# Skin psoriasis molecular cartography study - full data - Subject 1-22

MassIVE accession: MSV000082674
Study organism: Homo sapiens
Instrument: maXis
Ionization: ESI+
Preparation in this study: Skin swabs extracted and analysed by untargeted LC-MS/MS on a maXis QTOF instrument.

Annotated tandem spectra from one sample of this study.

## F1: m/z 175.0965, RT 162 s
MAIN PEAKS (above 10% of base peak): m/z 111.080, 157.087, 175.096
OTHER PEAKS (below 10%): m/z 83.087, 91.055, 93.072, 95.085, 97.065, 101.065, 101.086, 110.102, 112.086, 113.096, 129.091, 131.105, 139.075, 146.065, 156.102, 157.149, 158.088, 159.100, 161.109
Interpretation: The ion is C8H15O4+. Confidence 0.99.

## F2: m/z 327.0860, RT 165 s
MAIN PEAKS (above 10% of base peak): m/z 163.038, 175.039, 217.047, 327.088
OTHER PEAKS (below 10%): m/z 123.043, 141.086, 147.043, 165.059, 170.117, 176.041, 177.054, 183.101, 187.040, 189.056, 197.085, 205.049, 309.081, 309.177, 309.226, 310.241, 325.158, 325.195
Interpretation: Fragment formulas: 175.039 C10H7O3+, 163.038 C9H7O3+. The ion is C18H15O6+. Confidence 0.97.

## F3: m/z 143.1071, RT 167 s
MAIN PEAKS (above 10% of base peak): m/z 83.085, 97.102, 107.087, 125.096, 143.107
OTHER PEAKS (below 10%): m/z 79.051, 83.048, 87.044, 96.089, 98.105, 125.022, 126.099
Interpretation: Fragment formulas: 125.096 C8H13O+, 97.102 C7H13+. Ion C8H15O2+, likely [M+H]+ of C8H14O2; structure open. Class: Lactones. Confidence 0.98.
Chance of each structure for C8H14O2 [M+H]+: CCCC1CCCC(=O)O1 (0.21); gamma-Octanolactone, CCCCC1CCC(=O)O1 (0.12); not listed (0.67)

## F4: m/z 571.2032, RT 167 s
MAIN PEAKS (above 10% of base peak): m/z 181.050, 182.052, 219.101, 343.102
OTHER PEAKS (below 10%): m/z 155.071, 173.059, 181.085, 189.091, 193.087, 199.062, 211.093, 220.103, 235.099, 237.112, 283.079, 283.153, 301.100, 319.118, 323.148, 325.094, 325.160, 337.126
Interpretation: Fragments: 343.102 C15H19O9+, 237.112 C13H17O4+, 219.101 C13H15O3+, 181.050 C9H9O4+. Ion C26H35O14+, likely [M+H]+ of C26H34O14; structure open. Confidence 0.94.

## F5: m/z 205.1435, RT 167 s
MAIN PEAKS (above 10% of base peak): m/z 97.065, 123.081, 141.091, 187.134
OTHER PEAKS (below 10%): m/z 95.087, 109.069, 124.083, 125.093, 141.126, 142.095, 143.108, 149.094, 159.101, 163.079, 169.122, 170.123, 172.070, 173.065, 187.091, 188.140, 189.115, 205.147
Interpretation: Ion C10H21O4+, likely [M+H]+ of C10H20O4; structure open. Confidence 0.93.

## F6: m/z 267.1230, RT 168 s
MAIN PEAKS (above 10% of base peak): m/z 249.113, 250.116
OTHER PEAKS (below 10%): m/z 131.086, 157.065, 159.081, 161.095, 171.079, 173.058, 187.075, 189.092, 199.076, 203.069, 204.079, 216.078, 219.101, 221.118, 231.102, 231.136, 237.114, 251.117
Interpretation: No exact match. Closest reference: Citrinin, CC1=c2c(C)c(O)c(C(=O)O)c(O)c2=COC1C ([M+H]+ 251.0914), shifted by +16.0313 (+CH4). (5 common, 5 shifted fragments) That gives C14H18O5 ([M+H]+). Treat the relationship as a lead only.

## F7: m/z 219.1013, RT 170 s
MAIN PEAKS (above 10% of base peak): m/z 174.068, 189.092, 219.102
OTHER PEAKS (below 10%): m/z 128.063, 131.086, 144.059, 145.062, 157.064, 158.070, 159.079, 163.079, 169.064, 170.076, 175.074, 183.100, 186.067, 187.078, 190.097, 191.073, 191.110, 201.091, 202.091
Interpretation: The ion is C13H15O3+. Confidence 1.00.

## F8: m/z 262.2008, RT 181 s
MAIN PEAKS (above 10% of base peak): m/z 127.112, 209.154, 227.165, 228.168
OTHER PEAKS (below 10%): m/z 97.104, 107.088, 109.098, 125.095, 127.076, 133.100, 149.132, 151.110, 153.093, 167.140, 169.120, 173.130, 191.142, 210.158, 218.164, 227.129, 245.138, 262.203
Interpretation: Ion C13H28NO4+, likely [M+NH4]+ of C13H24O4; structure open. Confidence 0.98.

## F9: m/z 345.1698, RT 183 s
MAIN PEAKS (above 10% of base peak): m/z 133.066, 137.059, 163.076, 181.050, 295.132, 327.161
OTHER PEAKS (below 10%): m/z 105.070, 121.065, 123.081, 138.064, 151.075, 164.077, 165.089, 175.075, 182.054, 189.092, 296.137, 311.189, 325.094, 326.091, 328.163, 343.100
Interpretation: Peaks explained: 327.161 C20H23O4+, 181.050 C9H9O4+, 163.076 C10H11O2+, 137.059 C8H9O2+. The ion is C20H25O5+. Class: Dibenzylbutane lignans. Confidence 1.00.

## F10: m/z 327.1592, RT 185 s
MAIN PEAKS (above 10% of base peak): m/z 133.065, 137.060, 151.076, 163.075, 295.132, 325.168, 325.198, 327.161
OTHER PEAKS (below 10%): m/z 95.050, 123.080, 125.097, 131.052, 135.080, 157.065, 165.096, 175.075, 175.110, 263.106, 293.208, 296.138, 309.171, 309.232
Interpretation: The ion is C20H23O4+. Confidence 1.00.

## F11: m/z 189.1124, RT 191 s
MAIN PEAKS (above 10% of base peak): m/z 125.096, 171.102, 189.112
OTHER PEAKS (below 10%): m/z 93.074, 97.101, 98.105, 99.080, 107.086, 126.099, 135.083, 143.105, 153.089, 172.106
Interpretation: Azelaic acid, C9H16O4, [M+H]+, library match (level 2). SMILES C(CCCCC(=O)O)CCC(=O)O. Belongs to Lipids and lipid-like molecules / Fatty Acyls.

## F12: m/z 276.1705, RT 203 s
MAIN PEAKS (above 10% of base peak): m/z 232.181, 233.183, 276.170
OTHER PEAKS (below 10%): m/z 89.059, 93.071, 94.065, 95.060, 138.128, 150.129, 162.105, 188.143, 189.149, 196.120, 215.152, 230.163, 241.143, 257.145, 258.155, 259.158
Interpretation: The ion is C15H22N3O2+. Confidence 0.95.
Chance of each structure for C15H21N3O2 [M+H]+: CCCCCc1cccn1C(Cc1cnc[nH]1)C(=O)O (in silico) (0.12); not listed (0.88)

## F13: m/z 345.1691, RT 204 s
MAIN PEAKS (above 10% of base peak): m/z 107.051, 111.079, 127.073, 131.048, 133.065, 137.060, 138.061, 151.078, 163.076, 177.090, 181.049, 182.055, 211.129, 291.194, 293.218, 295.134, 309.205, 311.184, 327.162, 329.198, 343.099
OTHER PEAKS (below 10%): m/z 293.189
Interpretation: Assigned ions: 181.049 C9H9O4+, 137.060 C8H9O2+. The ion is C20H25O5+. Confidence 1.00.
Chance of each structure: Secoisolariciresinol, COc1cc(CC(CO)C(CO)Cc2ccc(O)c(OC)c2)ccc1O as [M+H-H2O]+ (0.10); 3,4-Divanillyltetrahydrofuran, COc1cc(CC2COCC2Cc2ccc(O)c(OC)c2)ccc1O as [M+H]+ (0.06); not listed (0.84)

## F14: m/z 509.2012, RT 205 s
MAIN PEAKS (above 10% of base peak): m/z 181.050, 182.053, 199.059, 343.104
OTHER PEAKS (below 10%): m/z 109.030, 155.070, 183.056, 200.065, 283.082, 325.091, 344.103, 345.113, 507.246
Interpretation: Ion C25H33O11+, likely [M+H]+ of C25H32O11; structure open. Class: Tannins. Confidence 0.98.

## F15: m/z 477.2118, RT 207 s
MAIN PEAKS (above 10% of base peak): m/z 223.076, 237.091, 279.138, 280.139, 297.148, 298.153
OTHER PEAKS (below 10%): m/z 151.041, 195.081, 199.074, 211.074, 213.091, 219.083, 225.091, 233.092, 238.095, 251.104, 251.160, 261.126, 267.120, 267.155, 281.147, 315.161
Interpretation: Fragments: 297.148 C19H21O3+, 279.138 C19H19O2+. Ion C25H33O9+, likely [M+H]+ of C25H32O9; structure open. Confidence 0.97.

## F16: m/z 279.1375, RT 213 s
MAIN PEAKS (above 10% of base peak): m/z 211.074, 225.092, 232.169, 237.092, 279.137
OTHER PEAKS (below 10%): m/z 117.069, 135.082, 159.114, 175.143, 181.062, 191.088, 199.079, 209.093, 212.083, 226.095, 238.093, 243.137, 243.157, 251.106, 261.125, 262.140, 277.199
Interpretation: Fragment formulas: 251.106 C17H15O2+, 237.092 C16H13O2+, 225.092 C15H13O2+, 211.074 C14H11O2+, 117.069 C9H9+. The ion is C19H19O2+. Confidence 0.96.

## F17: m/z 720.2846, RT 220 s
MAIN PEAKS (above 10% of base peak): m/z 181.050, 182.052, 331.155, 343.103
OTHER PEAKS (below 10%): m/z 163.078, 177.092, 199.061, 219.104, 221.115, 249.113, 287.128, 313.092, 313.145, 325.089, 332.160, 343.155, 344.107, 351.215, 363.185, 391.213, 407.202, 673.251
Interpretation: Ion C35H46NO15+, likely [M+NH4]+ of C35H42O15; structure open. Class: Tannins. Confidence 0.95.
Chance of each structure for C35H42O15 [M+NH4]+: COc1cc(C2Oc3c(OC)cc(CCCO)cc3C2COC2OC(COC(=O)c3cc(OC)c(O)c(OC)c3)C(O)C(O)C2O)ccc1O (in silico) (0.15); COc1cc(C2Oc3c(OC)cc(CCCO)cc3C2CO)ccc1OC1OC(COC(=O)c2cc(OC)c(O)c(OC)c2)C(O)C(O)C1O (in silico) (0.06); not listed (0.79)

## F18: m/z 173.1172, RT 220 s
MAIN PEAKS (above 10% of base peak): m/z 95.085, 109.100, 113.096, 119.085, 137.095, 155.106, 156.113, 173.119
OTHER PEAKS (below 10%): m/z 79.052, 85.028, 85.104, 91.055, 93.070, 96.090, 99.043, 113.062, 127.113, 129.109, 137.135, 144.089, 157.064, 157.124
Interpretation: Ion C9H17O3+, likely [M+H]+ of C9H16O3; structure open. Confidence 0.94.
Chance of each structure for C9H16O3 [M+H]+: 4-oxononanoic acid, CCCCCC(=O)CCC(=O)O (0.20); 6-(2-hydroxybutyl)oxan-2-one, CCC(O)CC1CCCC(=O)O1 (0.06); not listed (0.74)

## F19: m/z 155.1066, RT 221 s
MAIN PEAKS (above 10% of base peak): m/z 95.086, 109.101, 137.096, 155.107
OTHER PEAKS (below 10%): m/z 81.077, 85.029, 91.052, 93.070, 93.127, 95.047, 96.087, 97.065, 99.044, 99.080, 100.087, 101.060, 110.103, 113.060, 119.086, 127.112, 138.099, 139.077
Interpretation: The ion is C9H15O2+. Confidence 1.00. Co-elutes with F18, which gives this ion as a fragment: possibly formed in the source.

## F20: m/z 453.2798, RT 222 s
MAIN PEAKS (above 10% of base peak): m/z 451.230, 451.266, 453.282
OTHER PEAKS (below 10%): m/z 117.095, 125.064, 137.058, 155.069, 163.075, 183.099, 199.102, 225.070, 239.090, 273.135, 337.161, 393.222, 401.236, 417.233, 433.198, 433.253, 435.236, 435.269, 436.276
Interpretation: Not annotated.

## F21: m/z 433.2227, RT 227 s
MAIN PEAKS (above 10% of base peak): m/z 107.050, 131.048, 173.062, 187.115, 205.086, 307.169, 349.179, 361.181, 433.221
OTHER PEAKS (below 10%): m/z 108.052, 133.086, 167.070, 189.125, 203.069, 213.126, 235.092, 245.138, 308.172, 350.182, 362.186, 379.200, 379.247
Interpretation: Ion C24H33O7+, likely [M+H]+ of C24H32O7; structure open. Confidence 0.94.

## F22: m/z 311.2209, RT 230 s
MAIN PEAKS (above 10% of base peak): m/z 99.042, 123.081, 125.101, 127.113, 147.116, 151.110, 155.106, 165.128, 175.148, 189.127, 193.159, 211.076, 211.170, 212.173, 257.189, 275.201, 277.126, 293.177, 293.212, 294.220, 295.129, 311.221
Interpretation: The ion is C18H31O4+. Confidence 0.99.

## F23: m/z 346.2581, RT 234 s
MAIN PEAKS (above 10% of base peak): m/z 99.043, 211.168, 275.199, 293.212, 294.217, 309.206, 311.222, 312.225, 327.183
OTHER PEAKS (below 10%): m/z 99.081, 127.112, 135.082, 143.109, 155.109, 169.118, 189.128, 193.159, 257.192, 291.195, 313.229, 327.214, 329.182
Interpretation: Ion C18H36NO5+, likely [M+NH4]+ of C18H32O5; structure open. Confidence 0.94.

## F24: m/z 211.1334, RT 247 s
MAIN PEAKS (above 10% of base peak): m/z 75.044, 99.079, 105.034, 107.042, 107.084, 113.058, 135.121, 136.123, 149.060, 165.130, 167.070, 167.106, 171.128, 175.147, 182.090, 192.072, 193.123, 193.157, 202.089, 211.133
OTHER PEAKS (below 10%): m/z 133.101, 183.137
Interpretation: The ion is C12H19O3+. Confidence 0.96.
Chance of each structure for C12H18O3 [M+H]+: 3-[(E)-oct-1-enyl]oxolane-2,5-dione, CCCCCCC=CC1CC(=O)OC1=O (0.06); not listed (0.94)

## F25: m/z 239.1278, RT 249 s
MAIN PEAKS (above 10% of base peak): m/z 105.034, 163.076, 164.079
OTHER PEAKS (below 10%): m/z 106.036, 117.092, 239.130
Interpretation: Ion C13H19O4+, likely [M+H]+ of C13H18O4; structure open. Class: Benzene and substituted derivatives. Confidence 1.00.
Chance of each structure for C13H18O4 [M+H]+: 1-(2-hydroxypropoxy)propan-2-yl benzoate, CC(O)COCC(C)OC(=O)c1ccccc1 (0.30); 3-(3-hydroxypropoxy)propyl benzoate, O=C(OCCCOCCCO)c1ccccc1 (0.12); 2-(2-hydroxypropoxy)propyl benzoate, CC(O)COC(C)COC(=O)c1ccccc1 (0.06); 1-(1-hydroxypropan-2-yloxy)propan-2-yl benzoate, CC(CO)OCC(C)OC(=O)c1ccccc1 (0.06); 2-(1-hydroxypropan-2-yloxy)propyl benzoate, CC(CO)OC(C)COC(=O)c1ccccc1 (0.03); not listed (0.43)
